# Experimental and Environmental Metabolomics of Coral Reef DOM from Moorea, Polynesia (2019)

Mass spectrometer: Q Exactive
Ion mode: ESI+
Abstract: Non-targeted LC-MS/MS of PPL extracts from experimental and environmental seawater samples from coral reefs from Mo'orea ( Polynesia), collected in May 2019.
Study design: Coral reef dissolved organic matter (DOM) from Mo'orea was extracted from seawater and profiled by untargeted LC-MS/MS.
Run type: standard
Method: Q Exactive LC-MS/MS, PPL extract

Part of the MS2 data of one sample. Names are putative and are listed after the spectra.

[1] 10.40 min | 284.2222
(95.0856, 4); (130.0864, 4); (137.1326, 13) C10H17+; (139.1118, 7) C9H15O+; (163.1120, 3); (165.1275, 58) C11H17O+; (167.1068, 26) C10H15O2+; (249.1850, 10) C16H25O2+ (H2O + NH3 lost); (267.1957, 100) C16H27O3+ (NH3 lost)
[2] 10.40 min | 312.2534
(81.0701, 24) C6H9+; (93.0701, 19) C7H9+; (95.0857, 34) C7H11+; (98.9843, 31); (107.0856, 18) C8H11+; (109.1012, 35) C8H13+; (121.1012, 19) C9H13+; (123.1167, 14) C9H15+; (135.0442, 15) C8H7O2+; (135.1171, 16) C10H15+; (154.1228, 60) C9H16NO+; (186.1492, 100) C10H20NO2+; (235.1695, 15) C15H23O2+ (C3H11NO lost); (262.1887, 17); (277.2166, 41) C18H29O2+ (H2O + NH3 lost); (280.1984, 15); (280.2297, 30); (295.2271, 20) C18H31O3+ (NH3 lost)
[3] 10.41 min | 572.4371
(81.0701, 4); (83.0858, 4) C6H11+; (85.1014, 21) C6H13+; (87.0443, 6) C4H7O2+; (89.0599, 100) C4H9O2+; (93.0702, 3); (95.0857, 3); (107.0857, 4); (109.1013, 3); (117.0912, 10) C6H13O2+; (119.0858, 4); (121.1012, 3); (133.0861, 55) C6H13O3+; (177.1125, 17) C8H17O4+; (221.1370, 3); (229.2167, 5) C14H29O2+; (273.2426, 4) C16H33O3+; (555.4107, 5) C28H59O10+ (NH3 lost)
[4] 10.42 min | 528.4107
(83.0858, 3); (85.1014, 23) C6H13+; (87.0442, 5) C4H7O2+; (89.0599, 100) C4H9O2+; (117.0911, 7) C6H13O2+; (133.0860, 54) C6H13O3+; (177.1124, 15) C8H17O4+; (229.2165, 7) C14H29O2+; (273.2428, 4) C16H33O3+; (371.2279, 5) C16H35O9+; (511.3844, 9) C26H55O9+ (NH3 lost)
[5] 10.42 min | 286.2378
(111.0806, 4) C7H11O+; (167.1433, 4) C11H19O+; (195.1382, 11); (223.2060, 35) C15H27O+ (CH5NO2 lost); (251.2009, 100) C16H27O2+ (H2O + NH3 lost); (269.2117, 6) C16H29O3+ (NH3 lost)
[6] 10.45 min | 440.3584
(83.0858, 3); (85.1014, 23) C6H13+; (89.0598, 100) C4H9O2+; (109.1014, 3); (117.0911, 4); (133.0860, 52) C6H13O3+; (177.1124, 14) C8H17O4+; (229.2166, 8) C14H29O2+; (273.2428, 3); (283.1754, 13) C12H27O7+; (423.3322, 18) C22H47O7+ (NH3 lost)
[7] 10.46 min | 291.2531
(85.1013, 25) C6H13+; (89.0598, 100); (107.0704, 4) C4H11O3+; (133.0860, 20); (151.0966, 30) C6H15O4+
[8] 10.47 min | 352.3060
(85.1013, 20) C6H13+; (89.0598, 100); (107.0703, 5) C4H11O3+; (133.0860, 44); (151.0966, 7) C6H15O4+; (177.1123, 10); (195.1228, 44) C8H19O5+; (229.2164, 5); (335.2794, 42) C18H39O5+ (NH3 lost)
[9] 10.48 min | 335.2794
(81.0701, 12) C6H9+; (85.1014, 23) C6H13+; (89.0598, 100); (93.0700, 18) C7H9+; (95.0857, 11) C7H11+; (105.0699, 9) C8H9+; (109.0649, 11) C7H9O+; (111.0441, 17) C6H7O2+; (119.0856, 12) C9H11+; (121.1012, 9) C9H13+; (123.0805, 9) C8H11O+; (129.0548, 9) C6H9O3+; (133.0860, 39); (145.1013, 11) C11H13+; (195.1229, 23) C8H19O5+; (261.1852, 37); (303.1961, 10); (317.2118, 10)
[10] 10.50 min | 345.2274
(81.0701, 5) C6H9+; (83.0493, 17) C5H7O+; (93.0699, 4) C7H9+; (95.0856, 6) C7H11+; (97.0649, 11) C6H9O+; (101.0598, 21) C5H9O2+; (107.0856, 6) C8H11+; (111.0441, 100) C6H7O2+; (115.0754, 44) C6H11O2+; (129.0547, 37) C6H9O3+; (135.1169, 23) C10H15+; (143.0704, 37) C7H11O3+; (147.0653, 9) C6H11O4+; (153.1275, 32) C10H17O+; (161.0810, 26) C7H13O4+; (185.1537, 11) C11H21O2+; (281.1750, 8) C16H25O4+ (C2H8O2 lost); (296.2303, 5)
[11] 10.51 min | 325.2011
(81.0701, 9) C6H9+; (95.0856, 11) C7H11+; (101.0598, 76) C5H9O2+; (107.0856, 6) C8H11+; (109.0649, 14) C7H9O+; (109.1013, 9) C8H13+; (121.1013, 7) C9H13+; (129.0547, 100) C6H9O3+; (165.1276, 10) C11H17O+; (176.1072, 12); (191.1068, 8) C12H15O2+; (209.1171, 8) C12H17O3+; (233.1539, 39) C15H21O2+ (C3H8O3 lost); (237.1122, 16) C13H17O4+ (C5H12O lost); (261.1489, 60) C16H21O3+ (C2H8O2 lost); (265.1805, 8) C16H25O3+ (C2H4O2 lost); (293.1754, 14) C17H25O4+ (CH4O lost); (293.2482, 6)
[12] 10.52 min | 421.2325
(81.0701, 2) C6H9+; (93.0700, 2) C7H9+; (95.0492, 2) C6H7O+; (95.0856, 2) C7H11+; (105.0700, 2) C8H9+; (107.0857, 2) C8H11+; (109.0650, 2) C7H9O+; (109.1012, 2) C8H13+; (119.0855, 2) C9H11+; (121.1014, 2) C9H13+; (133.1014, 2) C10H13+; (137.0960, 1) C9H13O+; (141.0890, 2) C6H14NaO2+; (146.9819, 34) C2H5NaO4P+; (203.0445, 6) C6H13NaO4P+; (221.0552, 11) C6H15NaO5P+; (321.1442, 29) C12H27NaO6P+; (421.2322, 100) precursor

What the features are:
1 (284.2222): Ion formula C16H30NO3+; adduct and structure open. (p = 1.00)
2 (312.2534): Ion formula C18H34NO3+; adduct and structure open.
Possible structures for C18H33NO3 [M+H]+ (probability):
2-[1-[(nonanoylamino)methyl]cyclohexyl]acetic acid, CCCCCCCCC(=O)NCC1(CC(=O)O)CCCCC1 (0.10)
none of these (0.90)
3 (572.4371): Level 3: related to the [M+NH4]+ ion of Polidocanol, CCCCCCCCCCCCOCCOCCOCCOCCOCCOCCOCCOCCOCCO, with -C2H4 (-28.0313 Da). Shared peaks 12, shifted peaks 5. So [M+NH4]+ of C28H58O10. The link is tentative.
4 (528.4107): Ion C26H58NO9+, likely [M+NH4]+ of C26H54O9; structure open. Likely class: Organooxygen compounds.
Possible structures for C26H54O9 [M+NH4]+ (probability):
CCCCCCCCCCOCCOCCOCCOCCOCCOCCOCCOCCO (0.46)
CC(C)CCCCCCCOCCOCCOCCOCCOCCOCCOCCOCCO (0.05)
none of these (0.49)
5 (286.2378): Ion formula C16H32NO3+; adduct and structure open. (p = 1.00)
6 (440.3584): Ion C22H50NO7+, likely [M+NH4]+ of C22H46O7; structure open. Likely class: Organooxygen compounds.
Possible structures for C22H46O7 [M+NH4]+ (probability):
CCCCCCCCCCOCCOCCOCCOCCOCCOCCO (0.45)
CC(C)CCCCCCCOCCOCCOCCOCCOCCOCCO (0.06)
none of these (0.49)
7 (291.2531): Ion formula C16H35O4+; adduct and structure open. Likely class: Organooxygen compounds.
8 (352.3060): Ion C18H42NO5+, likely [M+NH4]+ of C18H38O5; structure open. Likely class: Organooxygen compounds.
Possible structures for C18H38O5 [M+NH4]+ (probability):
2-[2-[2-(2-decoxyethoxy)ethoxy]ethoxy]ethanol, CCCCCCCCCCOCCOCCOCCOCCO (0.37)
2-[2-[2-[2-(8-methylnonoxy)ethoxy]ethoxy]ethoxy]ethanol, CC(C)CCCCCCCOCCOCCOCCOCCO (0.05)
none of these (0.58)
9 (335.2794): Ion C18H39O5+, likely [M+H]+ of C18H38O5; structure open. Likely class: Organooxygen compounds.
Possible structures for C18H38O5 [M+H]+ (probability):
2-[2-[2-(2-decoxyethoxy)ethoxy]ethoxy]ethanol, CCCCCCCCCCOCCOCCOCCOCCO (0.20)
none of these (0.80)
10 (345.2274): Ion C18H33O6+, likely [M+H]+ of C18H32O6; structure open. Likely class: Fatty Acyls.
11 (325.2011): Ion formula C18H29O5+; adduct and structure open. (p = 0.97)
12 (421.2325): Ion C18H39NaO7P+, likely [M+Na]+ of C18H39O7P; structure open. Likely class: Organic phosphoric acids and derivatives.
Possible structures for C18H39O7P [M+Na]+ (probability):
Tri(butoxyethyl)phosphate, CCCCOCCOP(=O)(OCCOCCCC)OCCOCCCC (0.16)
none of these (0.84)
